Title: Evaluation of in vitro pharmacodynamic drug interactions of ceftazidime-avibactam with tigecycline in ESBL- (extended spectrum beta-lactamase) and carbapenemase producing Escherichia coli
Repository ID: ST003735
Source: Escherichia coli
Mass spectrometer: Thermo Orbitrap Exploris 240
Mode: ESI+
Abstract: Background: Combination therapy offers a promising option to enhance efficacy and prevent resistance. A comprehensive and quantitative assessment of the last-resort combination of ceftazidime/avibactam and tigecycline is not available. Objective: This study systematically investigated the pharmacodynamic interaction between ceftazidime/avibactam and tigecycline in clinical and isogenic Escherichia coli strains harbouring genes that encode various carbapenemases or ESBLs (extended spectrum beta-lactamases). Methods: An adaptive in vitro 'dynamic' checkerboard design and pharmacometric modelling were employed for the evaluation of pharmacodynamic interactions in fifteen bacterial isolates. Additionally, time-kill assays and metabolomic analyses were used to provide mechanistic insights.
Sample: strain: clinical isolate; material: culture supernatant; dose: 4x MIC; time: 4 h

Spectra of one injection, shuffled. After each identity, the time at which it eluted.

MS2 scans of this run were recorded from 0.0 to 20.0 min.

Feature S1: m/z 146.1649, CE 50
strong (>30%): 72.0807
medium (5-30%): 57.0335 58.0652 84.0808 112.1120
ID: Composition C7H20N3+; not identified further. Likely class: Organonitrogen compounds. Possibly formed in the source. Observed at 13.16 min.
Annotated peaks: m/z 58.0652 C3H8N+ (loss of C4H12N2); m/z 72.0807 C4H10N+ (loss of C3H10N2)

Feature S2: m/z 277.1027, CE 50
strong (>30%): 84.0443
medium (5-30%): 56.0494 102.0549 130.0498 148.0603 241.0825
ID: Ion C10H17N2O7+, likely [M+H]+ of C10H16N2O7; structure open. Likely class: Carboxylic acids and derivatives. Observed at 12.44 min.
Possible structures for C10H16N2O7 [M+H]+ (probability): Glu-glu, NC(CCC(=O)O)C(=O)NC(CCC(=O)O)C(=O)O (0.19); .gamma.-Glutamyl-L-glutamic Acid, NC(CCC(=O)NC(CCC(=O)O)C(=O)O)C(=O)O (0.04); none of these (0.77)
Annotated peaks: m/z 56.0494 C3H6N+; m/z 84.0443 C4H6NO+ (loss of C6H11NO6); m/z 102.0549 C4H8NO2+ (loss of C6H9NO5); m/z 130.0498 C5H8NO3+ (loss of C5H9NO4); m/z 148.0603 C5H10NO4+ (loss of C5H7NO3); m/z 241.0825 C10H13N2O5+ (loss of 2 H2O)

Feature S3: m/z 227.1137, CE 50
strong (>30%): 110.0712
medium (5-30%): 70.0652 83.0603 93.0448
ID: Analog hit: Histidinyl-Isoleucine | CCC(C)C(NC(=O)C(N)Cc1c[nH]cn1)C(=O)O | [M+H]+ | delta -42.0470 | -C3H6. 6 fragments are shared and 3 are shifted. Ion C9H15N4O3+, neutral C9H14N4O3. The link is tentative. Observed at 12.46 min.
Annotated peaks: m/z 70.0652 C4H8N+ (loss of C5H7N3O3); m/z 83.0603 C4H7N2+ (loss of C5H8N2O3); m/z 93.0448 C5H5N2+ (loss of C4H10N2O3); m/z 110.0712 C5H8N3+ (loss of C4H7NO3)

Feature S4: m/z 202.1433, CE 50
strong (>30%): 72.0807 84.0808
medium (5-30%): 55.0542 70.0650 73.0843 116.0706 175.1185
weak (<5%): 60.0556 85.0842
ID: Composition C10H20NO3+; not identified further. Observed at 16.21 min.
Annotated peaks: m/z 55.0542 C4H7+ (loss of C6H13NO3); m/z 70.0650 C4H8N+ (loss of C6H12O3); m/z 72.0807 C4H10N+ (loss of C6H10O3); m/z 84.0808 C5H10N+ (loss of C5H10O3); m/z 116.0706 C5H10NO2+ (loss of C5H10O)

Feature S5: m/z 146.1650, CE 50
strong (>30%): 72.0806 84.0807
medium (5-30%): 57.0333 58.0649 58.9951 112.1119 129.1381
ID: [M+H]+ of spermidine (C7H19N3); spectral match. NCCCCNCCCN. Belongs to Organic nitrogen compounds > Organonitrogen compounds. Observed at 14.64 min.
Annotated peaks: m/z 58.0649 C3H8N+ (loss of C4H12N2); m/z 72.0806 C4H10N+ from *CCCCN; m/z 129.1381 C7H17N2+ (loss of NH3)

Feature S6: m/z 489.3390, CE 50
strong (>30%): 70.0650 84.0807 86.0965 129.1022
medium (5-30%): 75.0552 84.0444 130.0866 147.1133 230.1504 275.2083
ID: Ion C22H45N6O6+, likely [M+H]+ of C22H44N6O6; structure open. Likely class: Polypeptides. Observed at 15.39 min.
Annotated peaks: m/z 70.0650 C4H8N+; m/z 75.0552 C2H7N2O+; m/z 84.0444 C4H6NO+; m/z 84.0807 C5H10N+; m/z 86.0965 C5H12N+; m/z 129.1022 C6H13N2O+; m/z 130.0866 C6H12NO2+; m/z 147.1133 C6H15N2O2+; m/z 230.1504 C10H20N3O3+; m/z 275.2083 C12H27N4O3+

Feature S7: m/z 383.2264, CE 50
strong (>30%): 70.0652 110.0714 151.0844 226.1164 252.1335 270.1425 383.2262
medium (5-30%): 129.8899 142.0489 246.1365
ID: Ion C16H32N4NaO5+, likely [M+Na]+ of C16H32N4O5; structure open. Likely class: Polypeptides. Observed at 11.36 min.
Possible structures for C16H32N4O5 [M+Na]+ (probability): Thr-Lys-Ile, CCC(C)C(NC(=O)C(CCCCN)NC(=O)C(N)C(C)O)C(=O)O (0.06); Thr-Lys-Leu, CC(C)CC(NC(=O)C(CCCCN)NC(=O)C(N)C(C)O)C(=O)O (0.04); none of these (0.90)
Annotated peaks: m/z 70.0652 C4H8N+; m/z 110.0714 C5H8N3+; m/z 142.0489 C6H8NO3+; m/z 151.0844 C6H12N2NaO+; m/z 226.1164 C8H17N3NaO3+ (loss of C8H15NO2); m/z 246.1365 C14H18N2O2+•; m/z 270.1425 C10H21N3NaO4+ (loss of C6H11NO); m/z 383.2262 precursor

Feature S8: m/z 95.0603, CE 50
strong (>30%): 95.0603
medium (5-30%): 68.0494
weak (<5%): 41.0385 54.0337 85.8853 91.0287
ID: Ion C5H7N2+, likely [M+H]+ of C5H6N2; structure open. Observed at 11.87 min.
Possible structures for C5H6N2 [M+H]+ (probability): 2-methylpyrazine, Cc1cnccn1 (0.30); 4-Methylpyrimidine, Cc1ccncn1 (0.03); none of these (0.67)
Annotated peaks: m/z 41.0385 C3H5+ (loss of C2H2N2); m/z 54.0337 C3H4N+ (loss of C2H3N); m/z 68.0494 C4H6N+ (loss of HCN); m/z 95.0603 precursor

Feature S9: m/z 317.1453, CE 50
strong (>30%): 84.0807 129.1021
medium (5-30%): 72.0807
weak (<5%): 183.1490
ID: Composition C12H21N4O6+; not identified further. This ion alone may not settle the call. Observed at 11.69 min.
Annotated peaks: m/z 72.0807 C4H10N+; m/z 84.0807 C5H10N+; m/z 129.1021 C6H13N2O+ (loss of C6H8N2O5); m/z 183.1490 C10H19N2O+ (loss of C2H2N2O5)

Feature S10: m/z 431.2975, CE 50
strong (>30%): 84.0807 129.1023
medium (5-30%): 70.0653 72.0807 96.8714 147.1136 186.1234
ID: Ion C19H39N6O5+, likely [M+H]+ of C19H38N6O5; structure open. Likely class: Polypeptides. Observed at 15.90 min.
Annotated peaks: m/z 70.0653 C4H8N+; m/z 72.0807 C4H10N+; m/z 84.0807 C5H10N+; m/z 129.1023 C6H13N2O+; m/z 147.1136 C6H15N2O2+; m/z 186.1234 C8H16N3O2+

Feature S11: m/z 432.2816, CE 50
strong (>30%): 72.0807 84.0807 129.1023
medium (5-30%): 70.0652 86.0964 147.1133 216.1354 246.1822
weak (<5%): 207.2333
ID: Ion C19H38N5O6+, likely [M+H]+ of C19H37N5O6; structure open. Likely class: Polypeptides. Observed at 11.76 min.
Annotated peaks: m/z 70.0652 C4H8N+; m/z 72.0807 C4H10N+; m/z 84.0807 C5H10N+; m/z 86.0964 C5H12N+; m/z 129.1023 C6H13N2O+; m/z 147.1133 C6H15N2O2+

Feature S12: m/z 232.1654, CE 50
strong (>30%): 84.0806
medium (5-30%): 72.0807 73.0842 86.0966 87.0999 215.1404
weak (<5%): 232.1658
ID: Composition C10H22N3O3+; not identified further. Likely class: Carboxylic acids and derivatives. Observed at 13.79 min.
Annotated peaks: m/z 72.0807 C4H10N+ (loss of C6H12N2O3); m/z 84.0806 C5H10N+ (loss of C5H12N2O3); m/z 86.0966 C5H12N+ (loss of C5H10N2O3); m/z 232.1658 precursor

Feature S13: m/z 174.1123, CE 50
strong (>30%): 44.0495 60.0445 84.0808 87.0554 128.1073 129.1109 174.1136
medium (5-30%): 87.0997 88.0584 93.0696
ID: Ion C8H16NO3+, likely [M+H]+ of C8H15NO3; structure open. Observed at 7.22 min.
Possible structures for C8H15NO3 [M+H]+ (probability): N-acetyl-l-leucine, CC(=O)NC(CC(C)C)C(=O)O (0.11); N-acetyl-d-norleucine, CCCCC(NC(C)=O)C(=O)O (0.04); none of these (0.85)
Annotated peaks: m/z 44.0495 C2H6N+ (loss of C6H10O3); m/z 60.0445 C2H6NO+ (loss of C6H10O2); m/z 84.0808 C5H10N+ (loss of C3H6O3); m/z 93.0696 C7H9+ (loss of CH7NO3); m/z 128.1073 C7H14NO+ (loss of CH2O2); m/z 174.1136 precursor

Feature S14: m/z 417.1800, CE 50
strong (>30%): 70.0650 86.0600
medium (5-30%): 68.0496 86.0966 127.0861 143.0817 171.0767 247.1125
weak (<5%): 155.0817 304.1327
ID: Ion C17H29N4O6S+, likely [M+H]+ of C17H28N4O6S; structure open. Observed at 7.14 min.
Possible structures for C17H28N4O6S [M+H]+ (probability): CSCCC(NC(=O)C1CCCN1C(=O)CNC(=O)C1CC(O)CN1)C(=O)O (in silico) (0.11); CSCCC(NC(=O)C1CCCN1C(=O)C1CC(O)CN1C(=O)CN)C(=O)O (in silico) (0.04); none of these (0.85)
Annotated peaks: m/z 68.0496 C4H6N+; m/z 70.0650 C4H8N+; m/z 86.0600 C4H8NO+; m/z 86.0966 C5H12N+; m/z 127.0861 C6H11N2O+; m/z 143.0817 C6H11N2O2+; m/z 155.0817 C7H11N2O2+; m/z 171.0767 C7H11N2O3+; m/z 304.1327 C12H22N3O4S+ (loss of C5H7NO2)

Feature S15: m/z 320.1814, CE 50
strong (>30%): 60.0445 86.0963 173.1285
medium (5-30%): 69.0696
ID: Ion C13H26N3O6+, likely [M+H]+ of C13H25N3O6; structure open. Observed at 7.93 min.
Possible structures for C13H25N3O6 [M+H]+ (probability): Ser-Leu-Thr, CC(C)CC(NC(=O)C(N)CO)C(=O)NC(C(=O)O)C(C)O (0.13); Ser-Ile-Thr, CCC(C)C(NC(=O)C(N)CO)C(=O)NC(C(=O)O)C(C)O (0.11); none of these (0.76)
Annotated peaks: m/z 60.0445 C2H6NO+; m/z 69.0696 C5H9+; m/z 86.0963 C5H12N+; m/z 173.1285 C8H17N2O2+ (loss of C5H9NO4)

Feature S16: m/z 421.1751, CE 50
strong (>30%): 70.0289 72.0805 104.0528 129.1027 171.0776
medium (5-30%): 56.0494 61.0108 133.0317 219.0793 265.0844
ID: Ion C16H29N4O7S+, likely [M+H]+ of C16H28N4O7S; structure open. Observed at 9.41 min.
Possible structures for C16H28N4O7S [M+H]+ (probability): CSCCC(NC(=O)C(CC(=O)O)NC(=O)C(NC(=O)CN)C(C)C)C(=O)O (in silico) (0.10); none of these (0.90)
Annotated peaks: m/z 56.0494 C3H6N+; m/z 61.0108 C2H5S+; m/z 70.0289 C3H4NO+; m/z 72.0805 C4H10N+; m/z 104.0528 C4H10NS+; m/z 129.1027 C6H13N2O+; m/z 133.0317 C5H9O2S+; m/z 219.0793 C8H15N2O3S+; m/z 265.0844 C9H17N2O5S+ (loss of C7H12N2O2)

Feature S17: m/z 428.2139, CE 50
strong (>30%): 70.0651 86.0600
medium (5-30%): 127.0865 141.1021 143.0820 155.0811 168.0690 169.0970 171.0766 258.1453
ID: Ion C18H30N5O7+, likely [M+H]+ of C18H29N5O7; structure open. Likely class: Polypeptides. Observed at 9.23 min.
Annotated peaks: m/z 70.0651 C4H8N+; m/z 86.0600 C4H8NO+; m/z 127.0865 C6H11N2O+; m/z 141.1021 C7H13N2O+; m/z 143.0820 C6H11N2O2+; m/z 155.0811 C7H11N2O2+; m/z 169.0970 C8H13N2O2+; m/z 171.0766 C7H11N2O3+; m/z 258.1453 C11H20N3O4+ (loss of C7H10N2O3)

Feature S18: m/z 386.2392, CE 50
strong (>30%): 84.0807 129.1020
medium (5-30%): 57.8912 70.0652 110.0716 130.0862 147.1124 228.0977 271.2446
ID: Ion C17H32N5O5+, likely [M+H]+ of C17H31N5O5; structure open. Observed at 13.36 min.
Annotated peaks: m/z 70.0652 C4H8N+; m/z 84.0807 C5H10N+; m/z 110.0716 C5H8N3+; m/z 129.1020 C6H13N2O+; m/z 130.0862 C6H12NO2+; m/z 147.1124 C6H15N2O2+; m/z 228.0977 C9H14N3O4+ (loss of C8H18N2O)

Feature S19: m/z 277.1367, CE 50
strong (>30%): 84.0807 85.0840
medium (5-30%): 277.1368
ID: Ion C9H22N2NaO6+, likely [M+Na]+ of C9H22N2O6; structure open. This ion alone may not settle the call. Observed at 15.12 min.
Annotated peaks: m/z 84.0807 C5H10N+ (loss of C4H12NNaO6); m/z 277.1368 precursor

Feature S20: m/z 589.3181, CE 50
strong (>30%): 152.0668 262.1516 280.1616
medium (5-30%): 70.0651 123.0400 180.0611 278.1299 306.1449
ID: Ion C24H42N10NaO6+, likely [2M+Na]+ of C12H21N5O3; structure open. Likely class: Carboxylic acids and derivatives. This ion alone may not settle the call. Observed at 17.07 min.
Annotated peaks: m/z 70.0651 C4H8N+; m/z 123.0400 C2H7N2O4+; m/z 152.0668 C3H10N3O4+; m/z 280.1616 C9H22N5O5+; m/z 306.1449 C15H20N3O4+

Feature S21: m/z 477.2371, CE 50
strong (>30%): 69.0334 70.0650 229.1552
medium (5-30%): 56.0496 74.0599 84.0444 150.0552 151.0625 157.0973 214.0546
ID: Ion C20H37N4O7S+, likely [M+H]+ of C20H36N4O7S; structure open. Likely class: Polypeptides. Observed at 7.13 min.
Annotated peaks: m/z 56.0496 C3H6N+; m/z 69.0334 C4H5O+; m/z 70.0650 C4H8N+; m/z 74.0599 C3H8NO+; m/z 84.0444 C4H6NO+; m/z 150.0552 C8H8NO2+; m/z 151.0625 C8H9NO2+•; m/z 157.0973 C7H13N2O2+; m/z 229.1552 C11H21N2O3+

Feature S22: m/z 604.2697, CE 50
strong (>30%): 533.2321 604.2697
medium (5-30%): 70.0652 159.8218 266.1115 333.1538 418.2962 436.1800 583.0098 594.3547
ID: Ion C25H39N7NaO9+, likely [M+Na]+ of C25H39N7O9; structure open. Likely class: Polypeptides. Observed at 8.75 min.
Annotated peaks: m/z 70.0652 C4H8N+; m/z 436.1800 C17H27N5NaO7+ (loss of C8H12N2O2); m/z 533.2321 C22H34N6NaO8+ (loss of C3H5NO); m/z 604.2697 precursor

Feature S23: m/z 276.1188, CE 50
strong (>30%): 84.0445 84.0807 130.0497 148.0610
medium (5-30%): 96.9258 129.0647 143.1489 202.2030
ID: Composition C10H18N3O6+; not identified further. Likely class: Carboxylic acids and derivatives. Observed at 11.49 min.
Annotated peaks: m/z 84.0445 C4H6NO+ (loss of C6H12N2O5); m/z 84.0807 C5H10N+ (loss of C5H8N2O6); m/z 130.0497 C5H8NO3+ (loss of C5H10N2O3); m/z 148.0610 C5H10NO4+ (loss of C5H8N2O2)

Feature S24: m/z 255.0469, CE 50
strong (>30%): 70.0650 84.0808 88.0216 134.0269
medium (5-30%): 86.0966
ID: Ion C7H15N2O4S2+, likely [M+H]+ of C7H14N2O4S2; structure open. Likely class: Carboxylic acids and derivatives. Observed at 12.89 min.
Possible structures for C7H14N2O4S2 [M+H]+ (probability): Djenkolic Acid, NC(CSCSCC(N)C(=O)O)C(=O)O (0.45); NC(CCSSCC(N)C(=O)O)C(=O)O (0.07); none of these (0.48)
Annotated peaks: m/z 70.0650 C4H8N+ (loss of C3H7NO4S2); m/z 84.0808 C5H10N+ (loss of C2H5NO4S2); m/z 86.0966 C5H12N+ (loss of C2H3NO4S2); m/z 88.0216 C3H6NS+ (loss of C4H9NO4S); m/z 134.0269 C4H8NO2S+ (loss of C3H7NO2S)

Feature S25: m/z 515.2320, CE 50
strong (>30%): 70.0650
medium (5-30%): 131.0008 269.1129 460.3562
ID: Ion C20H36N4NaO10+, likely [2M+Na]+ of C10H18N2O5; structure open. Likely class: Carboxylic acids and derivatives. This ion alone may not settle the call. Observed at 10.08 min.
Annotated peaks: m/z 70.0650 C4H8N+; m/z 269.1129 C12H17N2O5+

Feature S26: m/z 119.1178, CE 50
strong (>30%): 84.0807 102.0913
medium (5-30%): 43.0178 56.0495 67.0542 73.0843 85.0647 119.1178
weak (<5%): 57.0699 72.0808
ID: Ion C5H15N2O+, likely [M+H]+ of C5H14N2O; structure open. Observed at 14.92 min.
Possible structures for C5H14N2O [M+H]+ (probability): 3-Hydroxycadaverine, NCCC(O)CCN (0.10); 1,4-diaminopentan-3-ol, CC(N)C(O)CCN (0.04); none of these (0.86)
Annotated peaks: m/z 43.0178 C2H3O+ (loss of C3H12N2); m/z 56.0495 C3H6N+ (loss of C2H9NO); m/z 57.0699 C4H9+ (loss of CH6N2O); m/z 72.0808 C4H10N+ (loss of CH5NO); m/z 84.0807 C5H10N+ (loss of H2O + NH3); m/z 102.0913 C5H12NO+ (loss of NH3); m/z 119.1178 precursor

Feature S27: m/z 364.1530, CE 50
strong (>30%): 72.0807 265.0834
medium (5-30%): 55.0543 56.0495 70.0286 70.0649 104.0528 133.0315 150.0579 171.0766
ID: Ion C14H26N3O6S+, likely [M+H]+ of C14H25N3O6S; structure open. Likely class: Carboxylic acids and derivatives. Observed at 9.16 min.
Possible structures for C14H25N3O6S [M+H]+ (probability): Val-Asp-Met, CSCCC(NC(=O)C(CC(=O)O)NC(=O)C(N)C(C)C)C(=O)O (0.28); CSCCC(NC(=O)CC(NC(=O)C(N)C(C)C)C(=O)O)C(=O)O (in silico) (0.14); none of these (0.58)
Annotated peaks: m/z 55.0543 C4H7+; m/z 56.0495 C3H6N+; m/z 70.0286 C3H4NO+; m/z 70.0649 C4H8N+; m/z 72.0807 C4H10N+; m/z 104.0528 C4H10NS+; m/z 133.0315 C5H9O2S+; m/z 150.0579 C5H12NO2S+; m/z 171.0766 C7H11N2O3+ (loss of C7H15NO3S)

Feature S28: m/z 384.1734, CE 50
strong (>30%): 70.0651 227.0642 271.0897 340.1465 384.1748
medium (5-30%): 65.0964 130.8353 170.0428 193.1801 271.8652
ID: Ion C15H27N3NaO7+, likely [M+Na]+ of C15H27N3O7; structure open. Observed at 9.09 min.
Annotated peaks: m/z 70.0651 C4H8N+; m/z 170.0428 C5H9NNaO4+; m/z 227.0642 C7H12N2NaO5+ (loss of C8H15NO2); m/z 271.0897 C9H16N2NaO6+ (loss of C6H11NO); m/z 384.1748 precursor

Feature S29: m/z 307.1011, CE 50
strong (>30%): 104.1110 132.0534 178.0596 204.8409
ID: Ion C11H16N4NaO5+, likely [M+Na]+ of C11H16N4O5; structure open. Likely class: Carboxylic acids and derivatives. This ion alone may not settle the call. Observed at 13.53 min.
Annotated peaks: m/z 132.0534 C5H7N3Na+ (loss of C6H9NO5)
